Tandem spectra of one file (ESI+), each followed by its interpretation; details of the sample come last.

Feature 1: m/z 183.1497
strong (>30%): 72.081 [C4H10N+] 156.138 [C9H18NO+ (loss of HCN)] 183.149 [C10H19N2O+ (precursor)]
weak (<5%): 85.065
Assignment: C10H19N2O+; most likely C10H18N2O as [M+H]+. No structure assigned. It comes off at 188 s.

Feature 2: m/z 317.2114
strong (>30%): 191.107 [C12H15O2+] 215.106 [C14H15O2+] 287.200 [C19H27O2+ (loss of CH2O)] 299.200 [C20H27O2+ (loss of H2O)] 317.211 [C20H29O3+ (precursor)]
medium (5-30%): 95.085 [C7H11+] 173.059 [C11H9O2+] 197.095 200.083 203.104 205.122 [C13H17O2+] 217.121 [C14H17O2+] 225.126 229.119 239.144 [C17H19O+ (loss of C3H10O2)] 243.137 [C16H19O2+ (loss of C4H10O)] 257.155 [C17H21O2+ (loss of C3H8O)] 281.189 [C20H25O+ (loss of 2 H2O)] 285.184 [C19H25O2+ (loss of CH4O)]
weak (<5%): 165.090 [C10H13O2+] 183.079 245.156
Assignment: The ion is C20H29O3+. It comes off at 345 s.

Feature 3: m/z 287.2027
strong (>30%): 191.106 [C12H15O2+ (loss of C7H12)] 205.122 [C13H17O2+ (loss of C6H10)] 217.120 245.153 [C16H21O2+ (loss of C3H6)] 287.200 [C19H27O2+ (precursor)]
medium (5-30%): 149.059 [C9H9O2+] 163.075 [C10H11O2+] 165.090 [C10H13O2+] 175.074 [C11H11O2+] 189.089 203.106 [C13H15O2+ (loss of C6H12)] 231.137 [C15H19O2+ (loss of C4H8)] 269.189 [C19H25O+ (loss of H2O)]
weak (<5%): 157.064 [C11H9O+] 161.061 171.080 [C12H11O+] 177.090 185.096 [C13H13O+] 199.109 202.097 214.132 227.142 [C16H19O+ (loss of C3H8O)]
Assignment: The ion is C19H27O2+. Class: Prenol lipids. It comes off at 356 s.

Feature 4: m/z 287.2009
strong (>30%): 191.107 [C12H15O2+ (loss of C7H12)] 205.122 [C13H17O2+ (loss of C6H10)] 217.121 [C14H17O2+ (loss of C5H10)] 245.153 [C16H21O2+ (loss of C3H6)] 287.199 [C19H27O2+ (precursor)]
medium (5-30%): 149.059 [C9H9O2+] 161.057 163.075 [C10H11O2+] 165.095 175.074 203.107 [C13H15O2+ (loss of C6H12)] 227.141 231.137 [C15H19O2+ (loss of C4H8)]
weak (<5%): 123.042 131.051 171.081 [C12H11O+] 179.109 188.081 189.090 [C12H13O2+ (loss of C7H14)] 214.133 243.138 [C16H19O2+ (loss of C3H8)] 269.192
Assignment: The ion is C19H27O2+. Class: Prenol lipids. Possibly formed in the source. It comes off at 358 s.

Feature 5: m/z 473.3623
strong (>30%): 205.157 [C14H21O+] 409.347 [C29H45O+ (loss of CH2O2 + H2O)]
medium (5-30%): 95.086 [C7H11+] 119.087 133.093 147.114 161.133 [C12H17+] 173.136 177.169 187.147 [C14H19+] 189.160 190.162 201.160 203.182 207.171 219.172 225.154 285.253 390.834 427.346 437.349 455.365
Assignment: The ion is C30H49O4+. It comes off at 362 s.
Possible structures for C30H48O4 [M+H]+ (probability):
  Maslinic acid, CC1(C)CCC2(C(=O)O)CCC3(C)C(=CCC4C5(C)CC(O)C(O)C(C)(C)C5CCC43C)C2C1 (11%)
  Corosolic acid, CC1CCC2(C(=O)O)CCC3(C)C(=CCC4C5(C)CC(O)C(O)C(C)(C)C5CCC43C)C2C1C (7%)
  Echinocystic acid, CC1(C)CCC2(C(=O)O)C(O)CC3(C)C(=CCC4C5(C)CCC(O)C(C)(C)C5CCC43C)C2C1 (6%)
  CC1(C)CCC2(C(=O)O)CC(O)C3(C)C(=CCC4C5(C)CCC(O)C(C)(C)C5CCC43C)C2C1 (3%)
  none of these (73%)

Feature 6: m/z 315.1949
strong (>30%): 191.107 [C12H15O2+] 205.120 215.108 231.098 241.119 287.200 [C19H27O2+ (loss of CO)] 297.183 [C20H25O2+ (loss of H2O)] 315.197 [C20H27O3+ (precursor)]
medium (5-30%): 149.056 163.072 169.100 [C13H13+] 173.061 [C11H9O2+] 185.093 197.094 199.075 [C13H11O2+] 203.110 217.123 [C14H17O2+ (loss of C6H10O)] 237.125 245.161 254.172 257.152 [C17H21O2+ (loss of C3H6O)] 279.173 [C20H23O+ (loss of 2 H2O)]
Assignment: The ion is C20H27O3+. It comes off at 364 s.

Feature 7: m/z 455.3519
strong (>30%): 177.163 [C13H21+] 189.160 205.158 [C14H21O+] 409.344 [C29H45O+ (loss of CH2O2)] 437.336 455.350 [C30H47O3+ (precursor)]
medium (5-30%): 95.082 109.099 123.121 135.118 163.143 174.144 187.146 203.182 213.165 [C16H21+] 235.168 [C15H23O2+] 247.169 [C16H23O2+] 261.184 [C17H25O2+] 269.233 391.344 411.367 425.337
Assignment: The ion is C30H47O3+. Class: Prenol lipids. It comes off at 364 s.
Possible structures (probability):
  C=C(C)C1CCC2(C)C(CC=C3C4C(C)C(C)CCC4(C(=O)O)CCC32C)C1(C)CCC=O as [M+H]+ (7%)
  Corosolic acid, CC1CCC2(C(=O)O)CCC3(C)C(=CCC4C5(C)CC(O)C(O)C(C)(C)C5CCC43C)C2C1C as [M+H-H2O]+ (6%)
  Hederagenin, CC1(C)CCC2(C(=O)O)CCC3(C)C(=CCC4C5(C)CCC(O)C(C)(CO)C5CCC43C)C2C1 as [M+H-H2O]+ (4%)
  none of these (83%)

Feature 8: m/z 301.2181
strong (>30%): 205.122 [C13H17O2+ (loss of C7H12)] 219.137 [C14H19O2+ (loss of C6H10)] 231.138 [C15H19O2+ (loss of C5H10)] 301.217 [C20H29O2+ (precursor)]
medium (5-30%): 163.075 [C10H11O2+] 177.090 191.105 201.088 217.124 245.152 [C16H21O2+ (loss of C4H8)] 259.170 [C17H23O2+ (loss of C3H6)]
weak (<5%): 148.051 174.068 179.105 185.097 [C13H13O+] 188.083 189.089 190.100 203.105 216.114 227.142 269.190 [C19H25O+ (loss of CH4O)]
Assignment: The ion is C20H29O2+. It comes off at 375 s.
Possible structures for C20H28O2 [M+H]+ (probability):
  C=C(C)c1cc2c(c(OC)c1O)C1(C)CCCC(C)(C)C1C2 (9%)
  COc1c(C(C)C)cc2c(c1O)C1=C(CC2)C(C)(C)CCC1 (in silico) (3%)
  none of these (88%)

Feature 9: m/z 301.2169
strong (>30%): 191.107 [C12H15O2+] 205.122 [C13H17O2+ (loss of C7H12)] 301.216 [C20H29O2+ (precursor)]
medium (5-30%): 97.101 [C7H13+] 149.058 163.075 [C10H11O2+] 177.089 179.110 203.108 [C13H15O2+ (loss of C7H14)] 217.123 [C14H17O2+ (loss of C6H12)] 219.138 [C14H19O2+ (loss of C6H10)] 259.173
weak (<5%): 165.102 175.077 185.095 192.110 231.146 245.155 283.206
Assignment: The ion is C20H29O2+. Class: Prenol lipids. It comes off at 392 s.

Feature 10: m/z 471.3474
strong (>30%): 201.161 425.343 [C29H45O2+ (loss of CH2O2)]
medium (5-30%): 123.117 [C9H15+] 161.132 [C12H17+] 175.149 185.128 187.149 [C14H19+] 203.177 213.162 [C16H21+] 215.180 [C16H23+] 223.175 237.180 243.212 [C18H27+] 247.169 [C16H23O2+] 251.203 269.219 283.239 407.333 [C29H43O+ (loss of CH2O2 + H2O)] 427.356 [C29H47O2+ (loss of CO2)] 435.324 [C30H43O2+ (loss of 2 H2O)] 453.353 471.341
Assignment: The ion is C30H47O4+. Class: Prenol lipids. It comes off at 394 s.
Possible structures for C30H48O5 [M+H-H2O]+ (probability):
  euscaphic acid, CC1CCC2(C(=O)O)CCC3(C)C(=CCC4C5(C)CC(O)C(O)C(C)(C)C5CCC43C)C2C1(C)O (23%)
  CC1CCC2(C(=O)O)CCC3(C)C(=CCC4C(C)(CCC(=O)O)C(C(C)(C)O)CCC43C)C2C1C (6%)
  CC1(C)CCC2(C(=O)O)CCC3(C)C(=CCC4C5(CO)CC(O)C(O)C(C)(C)C5CCC43C)C2C1 (3%)
  CC1CCC2(C(=O)O)CCC3(C)C(=CCC4C5(C)C(O)C(O)C(O)C(C)(C)C5CCC43C)C2C1C (3%)
  none of these (65%)

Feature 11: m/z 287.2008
strong (>30%): 191.106 [C12H15O2+ (loss of C7H12)] 205.121 [C13H17O2+ (loss of C6H10)] 217.122 [C14H17O2+ (loss of C5H10)] 287.199 [C19H27O2+ (precursor)]
medium (5-30%): 149.061 163.074 [C10H11O2+] 175.074 [C11H11O2+] 231.138 [C15H19O2+ (loss of C4H8)] 245.152 [C16H21O2+ (loss of C3H6)]
weak (<5%): 131.047 157.065 165.094 171.083 174.067 179.112 189.089 202.098 203.107 [C13H15O2+ (loss of C6H12)] 219.136 227.144 269.190
Assignment: The ion is C19H27O2+. Class: Prenol lipids. It comes off at 402 s.

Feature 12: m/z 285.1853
strong (>30%): 285.185 [C19H25O2+ (precursor)]
medium (5-30%): 191.105 [C12H15O2+ (loss of C7H10)] 205.122 [C13H17O2+ (loss of C6H8)] 215.106 [C14H15O2+ (loss of C5H10)] 229.121 [C15H17O2+ (loss of C4H8)] 243.138 [C16H19O2+ (loss of C3H6)]
weak (<5%): 149.056 163.079 165.088 173.056 173.090 175.073 185.098 187.073 189.095 200.082 201.092 [C13H13O2+ (loss of C6H12)] 203.110 214.098 [C14H14O2+•] 242.128 267.178 267.270
Assignment: The ion is C19H25O2+. It comes off at 406 s.

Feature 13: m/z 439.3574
strong (>30%): 137.132 [C10H17+] 393.349 [C29H45+ (loss of CH2O2)] 439.356 [C30H47O2+ (precursor)]
medium (5-30%): 95.086 [C7H11+] 109.099 123.116 [C9H15+] 179.177 215.178 [C16H23+] 243.206 259.169 [C17H23O2+] 269.229 287.200 [C19H27O2+]
weak (<5%): 121.100 [C9H13+] 151.146 175.150 201.160 213.161 219.136 241.198 255.213 261.183 [C17H25O2+] 289.212
Assignment: The ion is C30H47O2+. Class: Prenol lipids. It comes off at 420 s.

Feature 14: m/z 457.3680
strong (>30%): 411.361 [C29H47O+ (loss of CH2O2)]
medium (5-30%): 119.084 121.101 [C9H13+] 135.116 [C10H15+] 161.131 [C12H17+] 163.149 175.143 177.161 181.159 [C12H21O+] 189.163 [C14H21+] 203.182 205.207 207.176 217.195 [C16H25+] 259.232 297.250 315.268 [C22H35O+] 341.269 393.337 [C25H45O3+ (loss of C5H4)] 393.353 [C29H45+ (loss of CH2O2 + H2O)] 439.357 [C30H47O2+ (loss of H2O)] 457.367 [C30H49O3+ (precursor)]
Assignment: C30H49O3+; most likely C30H48O3 as [M+H]+. No structure assigned. Class: Prenol lipids. It comes off at 426 s.
Possible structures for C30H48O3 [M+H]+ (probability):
  Ursolic acid, CC1CCC2(C(=O)O)CCC3(C)C(=CCC4C5(C)CCC(O)C(C)(C)C5CCC43C)C2C1C (14%)
  CC(C)C1CCC2(C(=O)O)CCC3(C)C(CCC4C5(C)CCC(=O)C(C)(C)C5CCC43C)C12 (11%)
  Oleanolic acid, CC1(C)CCC2(C(=O)O)CCC3(C)C(=CCC4C5(C)CCC(O)C(C)(C)C5CCC43C)C2C1 (8%)
  Bacosine, C=C(C)C1CCC2(C)CCC3(C(=O)O)C(CCC4C5(C)CCC(O)C(C)(C)C5CCC43C)C12 (4%)
  28-oxoallobetulin, CC1(C)CCC23CCC4(C)C(CCC5C6(C)CCC(O)C(C)(C)C6CCC54C)C2C1OC3=O (4%)
  none of these (59%)

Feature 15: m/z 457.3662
strong (>30%): 203.178 [C15H23+] 411.361 [C29H47O+ (loss of CH2O2)]
medium (5-30%): 93.073 95.084 [C7H11+] 135.116 [C10H15+] 137.135 142.951 147.115 149.132 [C11H17+] 161.128 175.153 177.164 [C13H21+] 188.916 189.162 201.167 205.193 207.172 297.257 [C22H33+] 300.332 341.277 393.355 439.348
Assignment: The ion is C30H49O3+. It comes off at 428 s.

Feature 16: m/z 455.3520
strong (>30%): 177.163 [C13H21+] 437.343 [C30H45O2+ (loss of H2O)] 455.353 [C30H47O3+ (precursor)]
medium (5-30%): 95.085 [C7H11+] 107.086 [C8H11+] 109.101 [C8H13+] 121.100 [C9H13+] 123.115 127.110 133.101 [C10H13+] 137.131 149.131 163.148 [C12H19+] 201.163 [C15H21+] 203.179 [C15H23+] 213.161 259.173 287.198 327.230 [C22H31O2+] 391.332 409.346 [C29H45O+ (loss of CH2O2)] 437.393
Assignment: The ion is C30H47O3+. Class: Prenol lipids. It comes off at 437 s.
Possible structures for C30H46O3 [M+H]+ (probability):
  Betulonic acid, C=C(C)C1CCC2(C(=O)O)CCC3(C)C(CCC4C5(C)CCC(=O)C(C)(C)C5CCC43C)C12 (45%)
  Ganoderic Acid Y, CC(=CCCC(C)C1CCC2(C)C3=CCC4C(C)(CCC(O)C4(C)C)C3=CCC12C)C(=O)O (15%)
  9(11)-Dehydroglycyrrhetic acid, CC1(C(=O)O)CCC2(C)CCC3(C)C(=CC=C4C5(C)CCC(O)C(C)(C)C5CCC43C)C2C1 (11%)
  3alpha-hydroxyolean-11,13(18)-dien-28-oic acid, CC1(C)CCC2(C(=O)O)CCC3(C)C(=C2C1)C=CC1C2(C)CCC(O)C(C)(C)C2CCC13C (7%)
  none of these (22%)

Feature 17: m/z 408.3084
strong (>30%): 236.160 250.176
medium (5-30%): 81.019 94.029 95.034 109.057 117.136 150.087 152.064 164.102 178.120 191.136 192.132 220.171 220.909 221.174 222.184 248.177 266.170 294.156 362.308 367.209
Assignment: No confident match or formula. It comes off at 457 s.

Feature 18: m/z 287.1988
strong (>30%): 191.107 [C12H15O2+ (loss of C7H12)] 205.123 [C13H17O2+ (loss of C6H10)] 217.125 287.198 [C19H27O2+ (precursor)]
medium (5-30%): 115.050 145.064 [C10H9O+] 149.059 [C9H9O2+] 169.100 [C13H13+] 175.069 187.076 [C12H11O2+] 199.110 202.093 203.106 [C13H15O2+ (loss of C6H12)] 219.172 231.146 245.153 [C16H21O2+ (loss of C3H6)]
weak (<5%): 165.848
Assignment: The ion is C19H27O2+. Class: Prenol lipids. It comes off at 459 s.

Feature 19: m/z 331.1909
strong (>30%): 215.106 [C14H15O2+] 285.185 [C19H25O2+ (loss of CH2O2)] 331.190 [C20H27O4+ (precursor)]
medium (5-30%): 169.101 [C13H13+] 173.059 [C11H9O2+] 191.106 [C12H15O2+] 197.096 [C14H13O+] 203.107 [C13H15O2+] 205.122 [C13H17O2+] 225.129 229.124 243.138 [C16H19O2+ (loss of C4H8O2)] 245.153 [C16H21O2+ (loss of C4H6O2)] 267.173 [C19H23O+ (loss of CH2O2 + H2O)] 303.194 [C19H27O3+ (loss of CO)] 313.184
weak (<5%): 165.077 183.083 185.092 187.114 239.177 285.227
Assignment: carnosol, C20H26O4, [M+H]+, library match (level 2). SMILES CC(C)c1cc2c(c(O)c1O)C13CCCC(C)(C)C1CC2OC3=O Isomers are not excluded. Belongs to Lipids and lipid-like molecules > Prenol lipids. It comes off at 486 s.

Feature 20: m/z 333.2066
strong (>30%): 245.154 [C16H21O2+ (loss of C4H8O2)] 287.200 [C19H27O2+ (loss of CH2O2)]
medium (5-30%): 163.076 175.074 [C11H11O2+] 191.107 [C12H15O2+] 217.122 [C14H17O2+]
weak (<5%): 123.046 149.060 [C9H9O2+] 157.066 162.071 189.091 205.121 [C13H17O2+] 217.114 227.143 269.194
Assignment: [M+H]+ of Carnosic acid (C20H28O4); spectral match. CC(C)c1cc2c(c(O)c1O)C1(C(=O)O)CCCC(C)(C)C1CC2 A positional isomer or stereoisomer could give the same spectrum. Belongs to Prenol lipids. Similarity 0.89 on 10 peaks. It comes off at 502 s.

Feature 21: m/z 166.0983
strong (>30%): 124.087 [C6H10N3+ (loss of C2H2O)] 166.096 [C8H12N3O+ (precursor)]
medium (5-30%): 84.045 [C4H6NO+ (loss of C4H6N2)] 99.960 125.071 [C6H9N2O+ (loss of C2H3N)] 125.087
weak (<5%): 106.917 132.945 142.967
Assignment: C8H12N3O+; most likely C8H11N3O as [M+H]+. No structure assigned. Class: Organonitrogen compounds. It comes off at 509 s.
Possible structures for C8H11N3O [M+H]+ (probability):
  N-(2,5-dimethylpyrimidin-4-yl)acetamide, CC(=O)Nc1nc(C)ncc1C (in silico) (8%)
  N-(2,6-dimethylpyrimidin-4-yl)acetamide, CC(=O)Nc1cc(C)nc(C)n1 (in silico) (6%)
  N-(4,6-dimethylpyrimidin-2-yl)acetamide, CC(=O)Nc1nc(C)cc(C)n1 (6%)
  none of these (80%)

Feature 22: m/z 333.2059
strong (>30%): 245.153 [C16H21O2+ (loss of C4H8O2)] 287.199 [C19H27O2+ (loss of CH2O2)]
medium (5-30%): 149.062 163.078 165.095 175.076 [C11H11O2+] 189.091 191.104 205.120 217.122 [C14H17O2+] 231.135 244.142
weak (<5%): 145.074 161.065 177.091 179.106 185.094 196.226 199.116 202.100 213.134 286.935
Assignment: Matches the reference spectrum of Carnosic acid. Formula C20H28O4, ion [M+H]+, structure C(=O)(O)C12CCCC(C)(C)C1CCc1cc(C(C)C)c(O)c(O)c12. A positional isomer or stereoisomer could give the same spectrum. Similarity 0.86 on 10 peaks. It comes off at 520 s.

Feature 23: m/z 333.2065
strong (>30%): 245.157 287.201 [C19H27O2+ (loss of CH2O2)]
medium (5-30%): 149.064 163.079 175.074 191.104 205.119 214.135
weak (<5%): 125.136 165.096 188.900 189.088 199.114 217.123 [C14H17O2+] 227.143 243.135 269.182 287.168 288.201 333.203 [C20H29O4+ (precursor)]
Assignment: [M+H]+, C20H28O4, CC(C)c1cc2c(c(O)c1O)C1(C(=O)O)CCCC(C)(C)C1CC2, Carnosic acid [level 2]. Class: Lipids and lipid-like molecules / Prenol lipids. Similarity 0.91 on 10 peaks. It comes off at 521 s.

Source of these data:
Species: Rosmarinus officinalis
MS platform: Maxis II qTOF
Material: flower
Setting: plant zone 4
Method: Maxis II qTOF
Dataset: Rosmarinus officinalis - Rosemary plant - 3D molecular cartography
Repository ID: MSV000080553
